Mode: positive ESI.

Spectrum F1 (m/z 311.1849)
[79.0549:354][C6H7+]  [81.0705:308][C6H9+]  [93.0704:292][C7H9+]  [95.0860:376][C7H11+]  [105.0702:312][C8H9+]  [107.0495:287][C7H7O+]  [107.0858:311][C8H11+]  [109.0652:323][C7H9O+]  [109.1016:476][C8H13+]  [119.0860:302][C9H11+]  [121.1014:397][C9H13+]  [133.1014:273][C10H13+]  [135.0442:379][C8H7O2+]  [145.1013:290][C11H13+]  [149.0963:267][C10H13O+]  [153.0547:1000][C8H9O3+]  [165.0911:455][C10H13O2+]  [175.1119:253][C12H15O+]  [191.1069:280][C12H15O2+]  [195.1379:824][C12H19O2+]  [209.1170:787][C12H17O3+]  [225.1120:620][C12H17O4+ (C5H10O lost)]  [237.1118:938][C13H17O4+ (C4H10O lost)]  [255.1227:686][C13H19O5+ (C4H8 lost)]  [265.1811:372][C16H25O3+ (CH2O2 lost)]  [275.2004:302]  [277.9554:452]  [293.1747:626][C17H25O4+ (H2O lost)]
Annotation: Composition C17H27O5+; not identified further. (p = 0.96). tR 8.6 min.

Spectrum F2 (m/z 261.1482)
[91.0547:352][C7H7+]  [93.0704:284][C7H9+]  [95.0497:307][C6H7O+]  [95.0860:291][C7H11+]  [105.0702:323][C8H9+]  [107.0860:305][C8H11+]  [117.0701:267][C9H9+]  [119.0859:391][C9H11+]  [123.0806:355][C8H11O+]  [131.0858:381][C10H11+]  [145.1013:374][C11H13+]  [147.0806:408][C10H11O+]  [149.0962:278][C10H13O+]  [155.0854:294][C12H11+]  [159.0807:325][C11H11O+]  [161.0961:438][C11H13O+]  [169.1014:268][C13H13+ (C3H8O3 lost)]  [173.1326:285][C13H17+ (C3H4O3 lost)]  [183.1173:283][C14H15+ (C2H6O3 lost)]  [187.1119:312][C13H15O+ (C3H6O2 lost)]  [197.1325:315][C15H17+ (CH2O2 + H2O lost)]  [201.0910:312][C13H13O2+ (C3H8O lost)]  [201.1268:315][C14H17O+ (C2H4O2 lost)]  [215.1069:281][C14H15O2+ (C2H6O lost)]  [215.1429:500][C15H19O+ (CH2O2 lost)]  [225.1275:414][C16H17O+ (2 H2O lost)]  [243.1381:989][C16H19O2+ (H2O lost)]  [261.1488:1000][C16H21O3+ precursor]
Annotation: Composition C16H21O3+; not identified further. (p = 1.00). tR 8.5 min.

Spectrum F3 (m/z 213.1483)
[81.0705:85][C6H9+]  [83.0134:97]  [83.0861:229][C6H11+]  [93.0704:161][C7H9+]  [95.0859:102][C7H11+]  [97.0653:138][C6H9O+]  [97.1017:62][C7H13+]  [101.0237:78]  [107.0859:107][C8H11+]  [109.1014:61][C8H13+]  [111.0808:126][C7H11O+]  [111.1170:62][C8H15+]  [121.1014:278][C9H13+ (C3H8O3 lost)]  [123.0806:65][C8H11O+ (C4H10O2 lost)]  [125.0599:275][C7H9O2+ (C5H12O lost)]  [127.0754:58][C7H11O2+ (C5H10O lost)]  [129.0548:61][C6H9O3+ (C6H12 lost)]  [135.1170:101][C10H15+ (C2H6O3 lost)]  [137.0961:81][C9H13O+ (C3H8O2 lost)]  [139.0754:226][C8H11O2+ (C4H10O lost)]  [139.1117:158][C9H15O+ (C3H6O2 lost)]  [141.0909:60]  [149.1325:159]  [153.0910:69][C9H13O2+ (C3H8O lost)]  [167.1431:155]  [177.1275:128][C12H17O+ (2 H2O lost)]  [195.1380:1000][C12H19O2+ (H2O lost)]  [213.1483:217][C12H21O3+ precursor]
Annotation: Level 3: related to the [M+H-H2O]+ ion of 3-hydroxylauric acid, CCCCCCCCCC(O)CC(=O)O, with +O -H2 (+13.9793 Da). Ion formula C12H21O3+. The formula is firmer than the structure. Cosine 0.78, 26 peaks. tR 8.5 min.

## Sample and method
Source given for the study: environmental samples
MS platform: Q Exactive
Method: DDA acquisition, positive mode
Material: seawater dissolved organic matter
Dataset: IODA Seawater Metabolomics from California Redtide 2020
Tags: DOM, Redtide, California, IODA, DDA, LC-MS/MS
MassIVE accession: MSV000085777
